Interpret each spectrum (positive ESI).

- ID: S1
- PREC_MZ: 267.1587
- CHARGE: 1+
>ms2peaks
267.1574 → 1.00 C15H23O4+ precursor
209.1169 → 0.68 C12H17O3+ (C3H6O lost)
249.1485 → 0.43 C15H21O3+ (H2O lost)
99.0440 → 0.31 C5H7O2+
249.1119 → 0.22
89.0596 → 0.21
125.0595 → 0.21 C7H9O2+
167.1063 → 0.20 C10H15O2+
231.1373 → 0.19 C15H19O2+ (2 H2O lost)
191.1067 → 0.16 C12H15O2+ (C3H8O2 lost)
Call: Composition C15H23O4+; not identified further. Confidence 1.00. tR 152 s.

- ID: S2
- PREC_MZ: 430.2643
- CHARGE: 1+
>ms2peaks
103.0390 → 1.00 C4H7O3+
89.0596 → 0.96 C4H9O2+
133.0858 → 0.78 C6H13O3+
385.2066 → 0.73 C16H33O10+ (C2H7N lost)
430.2652 → 0.68 C18H40NO10+ precursor
87.0440 → 0.44 C4H7O2+
269.1848 → 0.33
177.1118 → 0.29 C8H17O4+
191.0904 → 0.29 C8H15O5+
147.0649 → 0.25 C6H11O4+
Call: Likely formula C18H36O10 ([M+NH4]+, ion C18H40NO10+). Confidence 0.90. tR 150 s.
Ranked candidates for C18H36O10 [M+NH4]+: CCOC(=O)COCCOCCOCCOCCOCCOCCOCCO (0.35); COC(=O)CCOCCOCCOCCOCCOCCOCCOCCO (0.13); not listed (0.52)

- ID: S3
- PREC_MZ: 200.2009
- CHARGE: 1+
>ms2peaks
155.1429 → 1.00 C10H19O+ (C2H7N lost)
200.2008 → 0.45 C12H26NO+ precursor
156.1463 → 0.06
71.0492 → 0.06 C4H7O+
58.0654 → 0.05 C3H8N+
113.0960 → 0.05 C7H13O+ (C5H13N lost)
95.0855 → 0.04 C7H11+
85.1011 → 0.03
146.9613 → 0.03
81.0699 → 0.03
Call: Composition C12H26NO+; not identified further. Confidence 1.00. tR 221 s.

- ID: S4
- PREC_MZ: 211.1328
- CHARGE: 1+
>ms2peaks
149.0597 → 1.00 C9H9O2+ (C3H10O lost)
99.0440 → 0.58 C5H7O2+
105.0334 → 0.51 C7H5O+
193.0844 → 0.32
193.1215 → 0.27 C12H17O2+ (H2O lost)
153.0908 → 0.26 C9H13O2+ (C3H6O lost)
133.1011 → 0.20 C10H13+ (C2H6O3 lost)
109.0647 → 0.20 C7H9O+
95.0491 → 0.19 C6H7O+
95.0855 → 0.19 C7H11+
Call: Level 4: C12H19O3+. tR 157 s.

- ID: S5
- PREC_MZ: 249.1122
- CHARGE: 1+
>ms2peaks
249.1118 → 1.00 C14H17O4+ precursor
159.0803 → 0.17 C11H11O+ (C3H6O3 lost)
187.0752 → 0.15 C12H11O2+ (C2H6O2 lost)
189.0908 → 0.09 C12H13O2+ (C2H4O2 lost)
204.0780 → 0.08 C12H12O3+•
131.0854 → 0.08 C10H11+
231.1012 → 0.06 C14H15O3+ (H2O lost)
91.0541 → 0.05 C7H7+
161.0959 → 0.05 C11H13O+ (C3H4O3 lost)
129.0697 → 0.04 C10H9+
Call: Composition C14H17O4+; not identified further. Confidence 1.00. tR 175 s.

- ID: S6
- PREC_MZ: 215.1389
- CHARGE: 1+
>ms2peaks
215.1397 → 1.00 C10H19N2O3+ precursor
155.1064 → 0.65 C9H15O2+ (CH4N2O lost)
95.0854 → 0.34 C7H11+
61.0398 → 0.24
154.1223 → 0.20 C9H16NO+ (CH3NO2 lost)
179.1063 → 0.12
197.1161 → 0.12
109.1010 → 0.11 C8H13+
151.1115 → 0.10
58.0653 → 0.10 C3H8N+
Call: Likely formula C10H18N2O3 ([M+H]+, ion C10H19N2O3+). Confidence 0.92. tR 155 s.
Ranked candidates for C10H18N2O3 [M+H]+: Dethiobiotin, CC1NC(=O)NC1CCCCCC(=O)O (0.32); not listed (0.68)

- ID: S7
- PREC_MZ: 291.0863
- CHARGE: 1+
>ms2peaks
139.0389 → 1.00 C7H7O3+
123.0439 → 0.47 C7H7O2+
165.0544 → 0.20 C9H9O3+
91.0541 → 0.19
147.0437 → 0.17 C9H7O2+
157.0856 → 0.14
291.0865 → 0.13 C15H15O6+ precursor
97.0648 → 0.11
207.0644 → 0.10 C11H11O4+ (C4H4O2 lost)
139.0748 → 0.07
Call: C15H14O6, [M+H]+: epicatechin or an isomer (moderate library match). c1c(C2Oc3cc(O)cc(O)c3CC2O)ccc(O)c1O The spectrum does not separate it from 3`,4,4`,5,7-Pentahydroxyflavan (Oc1cc(O)c2c(c1)OC(c1ccc(O)c(O)c1)CC2O). tR 153 s.

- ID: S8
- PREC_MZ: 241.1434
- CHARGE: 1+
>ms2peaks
99.0440 → 1.00 C5H7O2+
223.1324 → 0.54 C13H19O3+ (H2O lost)
123.0804 → 0.35 C8H11O+
241.1409 → 0.33 C13H21O4+ precursor
205.1221 → 0.31 C13H17O2+ (2 H2O lost)
95.0491 → 0.31 C6H7O+
163.1115 → 0.31 C11H15O+ (C2H6O3 lost)
111.0803 → 0.28 C7H11O+
71.0492 → 0.27 C4H7O+
141.0909 → 0.24 C8H13O2+
Call: Composition C13H21O4+; not identified further. Confidence 0.99. tR 173 s.
Ranked candidates for C13H20O4 [M+H]+: tridecane-2,5,8,11-tetrone, CCC(=O)CCC(=O)CCC(=O)CCC(C)=O (0.10); tridecane-2,5,8,12-tetrone, CC(=O)CCCC(=O)CCC(=O)CCC(C)=O (0.06); tridecane-2,5,9,12-tetrone, CC(=O)CCC(=O)CCCC(=O)CCC(C)=O (0.06); not listed (0.78)

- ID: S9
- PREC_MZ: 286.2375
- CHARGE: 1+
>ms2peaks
155.1429 → 1.00 C10H19O+
286.2375 → 0.33 C16H32NO3+ precursor
132.1019 → 0.11 C6H14NO2+
71.0492 → 0.07 C4H7O+
156.1462 → 0.06
113.0960 → 0.05 C7H13O+
95.0855 → 0.04 C7H11+
113.0596 → 0.04 C6H9O2+
85.1011 → 0.04 C6H13+
81.0699 → 0.03
Call: Composition C16H32NO3+; not identified further. Confidence 0.99. tR 229 s.

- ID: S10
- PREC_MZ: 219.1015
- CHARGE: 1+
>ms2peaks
219.1014 → 1.00 C13H15O3+ precursor
189.0910 → 0.60 C12H13O2+ (CH2O lost)
201.0911 → 0.25 C13H13O2+ (H2O lost)
159.0803 → 0.19 C11H11O+ (C2H4O2 lost)
174.0675 → 0.17 C11H10O2+•
131.0855 → 0.13 C10H11+ (C3H4O3 lost)
157.0647 → 0.08 C11H9O+ (C2H6O2 lost)
175.0752 → 0.08 C11H11O2+ (C2H4O lost)
191.1066 → 0.06 C12H15O2+ (CO lost)
141.0698 → 0.06 C11H9+ (C2H6O3 lost)
Call: Composition C13H15O3+; not identified further. Confidence 1.00. tR 177 s.

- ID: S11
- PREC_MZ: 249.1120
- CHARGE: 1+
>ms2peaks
249.1118 → 1.00 C14H17O4+ precursor
159.0803 → 0.15 C11H11O+ (C3H6O3 lost)
187.0753 → 0.14 C12H11O2+ (C2H6O2 lost)
189.0908 → 0.08 C12H13O2+ (C2H4O2 lost)
204.0780 → 0.07 C12H12O3+•
231.1012 → 0.06 C14H15O3+ (H2O lost)
131.0854 → 0.06 C10H11+
113.0960 → 0.06 C7H13O+
161.0959 → 0.05 C11H13O+ (C3H4O3 lost)
129.0698 → 0.04 C10H9+
Call: Composition C14H17O4+; not identified further. Confidence 1.00. tR 196 s.

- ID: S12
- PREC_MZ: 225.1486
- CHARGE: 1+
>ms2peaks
99.0440 → 1.00 C5H7O2+
207.1378 → 0.98 C13H19O2+ (H2O lost)
149.0960 → 0.60 C10H13O+ (C3H8O2 lost)
225.1478 → 0.47 C13H21O3+ precursor
189.1274 → 0.34 C13H17O+ (2 H2O lost)
71.0492 → 0.26 C4H7O+
107.0855 → 0.25 C8H11+
137.0961 → 0.25 C9H13O+ (C4H8O2 lost)
147.1169 → 0.25 C11H15+ (C2H6O3 lost)
123.0804 → 0.22 C8H11O+
Call: Likely formula C13H20O3 ([M+H]+, ion C13H21O3+). Confidence 0.88. tR 225 s.

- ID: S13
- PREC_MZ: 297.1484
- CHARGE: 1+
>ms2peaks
89.0597 → 1.00
133.0648 → 0.55 C9H9O+
279.1370 → 0.44 C19H19O2+ (H2O lost)
133.0858 → 0.42
237.0907 → 0.41 C16H13O2+ (C3H8O lost)
107.0491 → 0.33 C7H7O+
73.0284 → 0.32 C3H5O2+
131.0491 → 0.30 C9H7O+
91.0542 → 0.21 C7H7+
80.0544 → 0.21
Call: Likely formula C19H20O3 ([M+H]+, ion C19H21O3+). Confidence 0.98. tR 197 s.

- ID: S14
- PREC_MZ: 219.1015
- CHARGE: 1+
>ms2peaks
219.1013 → 1.00 C13H15O3+ precursor
189.0909 → 0.65 C12H13O2+ (CH2O lost)
201.0909 → 0.26 C13H13O2+ (H2O lost)
174.0674 → 0.21 C11H10O2+•
159.0803 → 0.18 C11H11O+ (C2H4O2 lost)
131.0855 → 0.11 C10H11+ (C3H4O3 lost)
157.0646 → 0.08 C11H9O+ (C2H6O2 lost)
169.0645 → 0.07 C12H9O+ (CH6O2 lost)
175.0751 → 0.06 C11H11O2+ (C2H4O lost)
141.0697 → 0.06 C11H9+ (C2H6O3 lost)
Call: Composition C13H15O3+; not identified further. Confidence 1.00. tR 199 s.

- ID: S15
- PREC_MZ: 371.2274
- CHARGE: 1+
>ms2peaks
89.0597 → 1.00 C4H9O2+
133.0859 → 0.57 C6H13O3+
177.1121 → 0.16 C8H17O4+
87.0440 → 0.06 C4H7O2+
73.0284 → 0.06 C3H5O2+
371.2258 → 0.05 C16H35O9+ precursor
327.2010 → 0.05 C14H31O8+ (C2H4O lost)
268.1906 → 0.03
107.0703 → 0.03
239.1488 → 0.02
Call: Composition C16H35O9+; not identified further. Class: Organooxygen compounds. Confidence 0.99. tR 165 s.

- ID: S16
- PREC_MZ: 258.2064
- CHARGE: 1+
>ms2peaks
258.2062 → 1.00 C14H28NO3+ precursor
85.0647 → 0.48 C5H9O+
155.1429 → 0.38 C10H19O+
57.0701 → 0.18 C4H9+
104.0705 → 0.08
111.0439 → 0.03 C6H7O2+
81.0698 → 0.02 C6H9+
95.0854 → 0.02 C7H11+
58.0654 → 0.02
71.0491 → 0.02
Call: Composition C14H28NO3+; not identified further. Confidence 0.97. tR 191 s.

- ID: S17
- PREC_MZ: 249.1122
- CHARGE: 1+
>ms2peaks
249.1119 → 1.00 C14H17O4+ precursor
187.0752 → 0.13 C12H11O2+ (C2H6O2 lost)
159.0803 → 0.12 C11H11O+ (C3H6O3 lost)
231.1012 → 0.09 C14H15O3+ (H2O lost)
189.0909 → 0.08 C12H13O2+ (C2H4O2 lost)
231.1376 → 0.07
131.0855 → 0.07 C10H11+
204.0780 → 0.07 C12H12O3+•
161.0958 → 0.06 C11H13O+ (C3H4O3 lost)
189.1271 → 0.06
Call: Composition C14H17O4+; not identified further. Confidence 1.00. tR 213 s.

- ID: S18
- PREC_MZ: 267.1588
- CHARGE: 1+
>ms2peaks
209.1170 → 1.00 C12H17O3+ (C3H6O lost)
249.1482 → 0.45 C15H21O3+ (H2O lost)
267.1582 → 0.43 C15H23O4+ precursor
191.1064 → 0.19 C12H15O2+ (C3H8O2 lost)
167.1065 → 0.19 C10H15O2+
215.0931 → 0.17
99.0440 → 0.17 C5H7O2+
231.1377 → 0.15 C15H19O2+ (2 H2O lost)
189.1272 → 0.13 C13H17O+ (C2H6O3 lost)
207.1378 → 0.13 C13H19O2+ (C2H4O2 lost)
Call: Composition C15H23O4+; not identified further. Confidence 1.00. tR 209 s.

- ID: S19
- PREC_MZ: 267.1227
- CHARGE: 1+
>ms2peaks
249.1119 → 1.00 C14H17O4+ (H2O lost)
187.0753 → 0.13 C12H11O2+ (C2H8O3 lost)
159.0803 → 0.12 C11H11O+
250.1154 → 0.09
249.1463 → 0.07
189.0909 → 0.07 C12H13O2+ (C2H6O3 lost)
231.1015 → 0.05 C14H15O3+ (2 H2O lost)
267.1231 → 0.05 C14H19O5+ precursor
204.0780 → 0.05
131.0854 → 0.05 C10H11+
Call: Likely formula C14H18O5 ([M+H]+, ion C14H19O5+). Confidence 0.95. tR 178 s.

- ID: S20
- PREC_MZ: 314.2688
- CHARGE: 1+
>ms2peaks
314.2686 → 1.00 C18H36NO3+ precursor
155.1429 → 0.83 C10H19O+
99.0804 → 0.20 C6H11O+
149.0596 → 0.16
71.0855 → 0.13 C5H11+
279.1373 → 0.08
160.1330 → 0.06 C8H18NO2+
156.1463 → 0.05
158.1174 → 0.05 C8H16NO2+
211.0752 → 0.04
Call: Composition C18H36NO3+; not identified further. Confidence 0.99. tR 232 s.

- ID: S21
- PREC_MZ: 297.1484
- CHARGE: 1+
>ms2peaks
133.0648 → 1.00 C9H9O+
279.1382 → 0.81 C19H19O2+ (H2O lost)
131.0491 → 0.60 C9H7O+
237.0908 → 0.56 C16H13O2+ (C3H8O lost)
107.0491 → 0.56 C7H7O+
211.0754 → 0.30 C14H11O2+ (C5H10O lost)
132.0571 → 0.28 C9H8O+•
256.2632 → 0.22
199.0754 → 0.22 C13H11O2+ (C6H10O lost)
177.0908 → 0.17 C11H13O2+
Call: Composition C19H21O3+; not identified further. Confidence 1.00. tR 173 s.

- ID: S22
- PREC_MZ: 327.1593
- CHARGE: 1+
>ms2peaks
137.0596 → 1.00 C8H9O2+
163.0751 → 0.83 C10H11O2+
133.0647 → 0.42 C9H9O+
295.1325 → 0.19 C19H19O3+ (CH4O lost)
327.1577 → 0.18 C20H23O4+ precursor
76.0393 → 0.18
151.0752 → 0.17 C9H11O2+
131.0491 → 0.13 C9H7O+
59.0494 → 0.13 C3H7O+
95.0854 → 0.12 C7H11+
Call: Composition C20H23O4+; not identified further. Confidence 1.00. tR 219 s.

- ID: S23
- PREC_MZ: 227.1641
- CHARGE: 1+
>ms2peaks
125.0960 → 1.00 C8H13O+
109.1011 → 0.63 C8H13+
209.1534 → 0.49 C13H21O2+ (H2O lost)
97.1011 → 0.47 C7H13+
189.1120 → 0.44
151.1116 → 0.38 C10H15O+ (C3H8O2 lost)
127.1116 → 0.33 C8H15O+
123.0803 → 0.30 C8H11O+
107.0855 → 0.24 C8H11+
71.0491 → 0.19 C4H7O+
Call: Composition C13H23O3+; not identified further. Confidence 1.00. tR 200 s.

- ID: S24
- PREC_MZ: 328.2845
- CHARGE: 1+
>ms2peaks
328.2842 → 1.00 C19H38NO3+ precursor
200.2009 → 0.02 C12H26NO+
174.1488 → 0.02 C9H20NO2+
155.1429 → 0.02 C10H19O+
83.0855 → 0.01 C6H11+
99.0440 → 0.01 C5H7O2+
95.0855 → 0.01 C7H11+
59.0494 → 0.01 C3H7O+
81.0699 → 0.01 C6H9+
125.0961 → 0.01 C8H13O+
Call: Composition C19H38NO3+; not identified further. Confidence 0.99. tR 223 s.

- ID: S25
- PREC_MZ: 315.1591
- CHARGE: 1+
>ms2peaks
107.0491 → 1.00 C7H7O+
149.0596 → 0.74 C9H9O2+
133.0648 → 0.62 C9H9O+
105.0335 → 0.13 C7H5O+
191.1067 → 0.07 C12H15O2+
177.0909 → 0.05 C11H13O2+
150.0630 → 0.04
108.0524 → 0.04
158.1174 → 0.04
134.0681 → 0.04
Call: Composition C19H23O4+; not identified further. Class: Diarylheptanoids. Confidence 1.00. tR 217 s.

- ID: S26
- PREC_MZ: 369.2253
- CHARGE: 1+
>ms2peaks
369.2253 → 1.00 C18H34NaO6+ precursor
87.0440 → 0.22 C4H7O2+
351.2148 → 0.07 C18H32NaO5+ (H2O lost)
89.0597 → 0.04 C4H9O2+
169.1221 → 0.03 C10H17O2+
133.0860 → 0.02 C6H13O3+
351.1778 → 0.02
270.2429 → 0.01
97.0649 → 0.01
101.0597 → 0.01
Call: Likely formula C18H34O6 ([M+Na]+, ion C18H34NaO6+). Confidence 0.92. tR 183 s.

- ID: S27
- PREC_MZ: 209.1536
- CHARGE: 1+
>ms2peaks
99.0440 → 1.00 C5H7O2+
123.0804 → 0.94 C8H11O+ (C5H10O lost)
125.0960 → 0.80 C8H13O+ (C5H8O lost)
151.1116 → 0.71 C10H15O+ (C3H6O lost)
153.0909 → 0.68 C9H13O2+ (C4H8 lost)
133.1011 → 0.60 C10H13+ (C3H8O2 lost)
209.1534 → 0.58 C13H21O2+ precursor
71.0492 → 0.52 C4H7O+
93.0698 → 0.39 C7H9+
99.0804 → 0.38 C6H11O+
Call: Composition C13H21O2+; not identified further. Confidence 1.00. tR 177 s.

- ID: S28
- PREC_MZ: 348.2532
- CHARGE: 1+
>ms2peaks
348.2538 → 1.00 C21H34NO3+ precursor
91.0542 → 0.35 C7H7+
256.1905 → 0.23 C14H26NO3+ (C7H8 lost)
58.0654 → 0.08 C3H8N+
149.1324 → 0.02 C11H17+
99.0440 → 0.02 C5H7O2+
257.1942 → 0.02
242.2113 → 0.02 C14H28NO2+
84.0807 → 0.02 C5H10N+
92.0575 → 0.01
Call: Composition C21H34NO3+; not identified further. Confidence 1.00. tR 219 s.

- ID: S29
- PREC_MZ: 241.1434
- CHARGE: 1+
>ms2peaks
99.0440 → 1.00 C5H7O2+
223.1322 → 0.39 C13H19O3+ (H2O lost)
125.0960 → 0.38 C8H13O+
107.0854 → 0.34 C8H11+
241.1403 → 0.26
205.1221 → 0.25 C13H17O2+ (2 H2O lost)
95.0491 → 0.23 C6H7O+
123.0802 → 0.22 C8H11O+
95.0855 → 0.20 C7H11+
127.0753 → 0.18 C7H11O2+
Call: Likely formula C13H20O4 ([M+H]+, ion C13H21O4+). Confidence 0.82. tR 186 s.

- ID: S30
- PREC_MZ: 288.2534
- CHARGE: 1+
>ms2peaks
288.2531 → 1.00 C16H34NO3+ precursor
132.1019 → 0.38 C6H14NO2+
83.0855 → 0.20 C6H11+
97.1012 → 0.09 C7H13+
87.0440 → 0.08 C4H7O2+
69.0700 → 0.07 C5H9+
55.0546 → 0.05 C4H7+
114.0913 → 0.04 C6H12NO+
57.0702 → 0.02 C4H9+
202.2164 → 0.02 C12H28NO+ (C4H6O2 lost)
Call: Composition C16H34NO3+; not identified further. Confidence 1.00. tR 223 s.

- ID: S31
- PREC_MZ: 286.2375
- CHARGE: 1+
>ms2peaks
286.2375 → 1.00 C16H32NO3+ precursor
85.0647 → 0.15 C5H9O+
200.2007 → 0.13 C12H26NO+ (C4H6O2 lost)
155.1428 → 0.08 C10H19O+
113.0596 → 0.08 C6H9O2+
87.0440 → 0.08 C4H7O2+
57.0701 → 0.06 C4H9+
251.1274 → 0.03
269.1379 → 0.03
125.0596 → 0.02 C7H9O2+
Call: Composition C16H32NO3+; not identified further. Confidence 0.98. tR 196 s.

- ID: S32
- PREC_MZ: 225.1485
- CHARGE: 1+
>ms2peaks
207.1378 → 1.00 C13H19O2+ (H2O lost)
99.0440 → 0.69 C5H7O2+
149.0960 → 0.54 C10H13O+ (C3H8O2 lost)
91.0542 → 0.40 C7H7+
123.0804 → 0.32 C8H11O+
225.1477 → 0.26 C13H21O3+ precursor
189.1273 → 0.26 C13H17O+ (2 H2O lost)
121.1011 → 0.24 C9H13+
137.0961 → 0.23 C9H13O+ (C4H8O2 lost)
71.0492 → 0.22 C4H7O+
Call: Likely formula C13H20O3 ([M+H]+, ion C13H21O3+). Confidence 0.89. tR 179 s.

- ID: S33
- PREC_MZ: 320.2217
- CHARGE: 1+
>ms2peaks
320.2219 → 1.00 C19H30NO3+ precursor
91.0541 → 0.39 C7H7+
228.1593 → 0.19 C12H22NO3+ (C7H8 lost)
185.1171 → 0.13 C10H17O3+
121.1010 → 0.07 C9H13+
167.1065 → 0.07 C10H15O2+
58.0654 → 0.05 C3H8N+
258.0826 → 0.05
267.0882 → 0.03
277.2266 → 0.02
Call: Composition C19H30NO3+; not identified further. Confidence 1.00. tR 186 s.

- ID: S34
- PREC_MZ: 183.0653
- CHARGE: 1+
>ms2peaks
123.0439 → 1.00 C7H7O2+ (C2H4O2 lost)
95.0491 → 0.50 C6H7O+ (C3H4O3 lost)
155.0701 → 0.43 C8H11O3+ (CO lost)
140.0466 → 0.21 C7H8O3+•
113.9636 → 0.19
183.0652 → 0.14 C9H11O4+ precursor
131.9742 → 0.11
159.9689 → 0.09
141.9585 → 0.05
165.0909 → 0.05
Call: Level 2: Syringaldehyde | C9H10O4 | [M+H]+ | COc1cc(C=O)cc(OC)c1O. Compound class: Benzenoids / Phenols. tR 165 s.

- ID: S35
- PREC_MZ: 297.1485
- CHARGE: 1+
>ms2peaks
279.1374 → 1.00 C19H19O2+ (H2O lost)
237.0907 → 0.78 C16H13O2+ (C3H8O lost)
261.1272 → 0.41 C19H17O+ (2 H2O lost)
211.0751 → 0.31 C14H11O2+ (C5H10O lost)
155.1428 → 0.27
223.0754 → 0.26 C15H11O2+ (C4H10O lost)
297.1457 → 0.19 C19H21O3+ precursor
99.0803 → 0.19 C6H11O+
223.1109 → 0.17 C16H15O+ (C3H6O2 lost)
133.0647 → 0.17 C9H9O+
Call: Composition C19H21O3+; not identified further. Confidence 1.00. tR 214 s.

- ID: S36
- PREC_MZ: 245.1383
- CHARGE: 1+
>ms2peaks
189.1120 → 1.00 C9H17O4+ (C3H4O lost)
125.0960 → 1.00 C8H13O+
245.1379 → 0.95 C12H21O5+ precursor
97.1011 → 0.75 C7H13+
83.0854 → 0.24 C6H11+
107.0854 → 0.18 C8H11+
227.1272 → 0.17
55.0545 → 0.17 C4H7+
57.0338 → 0.15 C3H5O+
171.1013 → 0.14 C9H15O3+ (C3H6O2 lost)
Call: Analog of Diethyl 2-methyl-3-oxosuccinate (CCOC(=O)C(=O)C(C)C(=O)OCC); mass difference +42.0470, +C3H6. Ion C12H21O5+, neutral C12H20O5. The scaffold is a hypothesis. tR 193 s.

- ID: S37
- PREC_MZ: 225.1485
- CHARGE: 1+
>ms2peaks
207.1378 → 1.00 C13H19O2+ (H2O lost)
91.0542 → 0.89 C7H7+
99.0440 → 0.70 C5H7O2+
123.0804 → 0.65 C8H11O+
123.0441 → 0.61 C7H7O2+
149.0960 → 0.57 C10H13O+ (C3H8O2 lost)
121.1011 → 0.56 C9H13+
139.0753 → 0.52 C8H11O2+ (C5H10O lost)
225.1458 → 0.52 C13H21O3+ precursor
183.0652 → 0.49
Call: Composition C13H21O3+; not identified further. Confidence 1.00. tR 164 s.

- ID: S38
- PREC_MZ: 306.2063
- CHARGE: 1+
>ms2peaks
306.2061 → 1.00 C18H28NO3+ precursor
91.0541 → 0.35 C7H7+
171.1014 → 0.30 C9H15O3+
153.0908 → 0.23 C9H13O2+
214.1436 → 0.17 C11H20NO3+ (C7H8 lost)
207.1377 → 0.08 C13H19O2+ (C5H9NO lost)
113.0596 → 0.07 C6H9O2+
109.1012 → 0.06 C8H13+
136.1120 → 0.06 C9H14N+
114.0630 → 0.05
Call: Composition C18H28NO3+; not identified further. Class: Benzene and substituted derivatives. Confidence 0.99. tR 159 s.

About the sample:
Source given for the study: built environment
Instrument: Q Exactive
Study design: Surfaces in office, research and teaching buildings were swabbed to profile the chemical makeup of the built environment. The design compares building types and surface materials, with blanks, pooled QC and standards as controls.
Material: plastic surface swab
Extract: 50% ethanol
Surface location: water_fountain
Setting: research building
Method: C18 positive ESI Q Exactive Plus
Data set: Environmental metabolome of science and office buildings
